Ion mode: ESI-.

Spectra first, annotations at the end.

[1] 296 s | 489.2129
	461.218 = 26 "C25H33O8- (CO lost)"
	443.208 = 100 "C25H31O7- (CH2O2 lost)"
	373.201 = 12 "C22H29O5- (C4H4O4 lost)"
	202.079 = 13
	67.019 = 19 "C4H3O-"
[2] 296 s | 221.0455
	221.045 = 100 "precursor"
	165.056 = 33 "C9H9O3- (C2O2 lost)"
	80.965 = 18
[3] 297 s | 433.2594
	433.260 = 100 "precursor"
	389.269 = 6 "C24H37O4- (CO2 lost)"
	202.079 = 5
	194.059 = 45 "C10H10O4-•"
	150.069 = 10 "C9H10O2-•"
[4] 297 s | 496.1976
	427.128 = 100 "C22H21NO8-•"
	190.051 = 47 "C10H8NO3-"
	189.043 = 29 "C10H7NO3-•"
	177.056 = 44 "C10H9O3-"
	123.009 = 29
[5] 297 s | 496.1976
	496.198 = 100 "precursor"
	427.127 = 87 "C22H21NO8-•"
	314.067 = 12 "C16H12NO6- (C11H18O2 lost)"
	190.051 = 13 "C10H8NO3-"
	189.043 = 15 "C10H7NO3-•"

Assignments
1 (489.2129): Composition C26H33O9-; not identified further.
2 (221.0455): Composition C11H9O5-; not identified further.
3 (433.2594): Best ion formula, uncertain: C25H37O6-. Class: Prenol lipids.
4 (496.1976): Best ion formula, uncertain: C27H30NO8-.
Ranked candidates for C27H31NO8 [M-H]-: COC1C(O)C(O)C(Oc2ccc3cc(NC(O)C=Cc4ccccc4)c(=O)oc3c2C)OC1(C)C 0.10 | not listed 0.90
5 (496.1976): Likely formula C27H31NO8 ([M-H]-, ion C27H30NO8-).
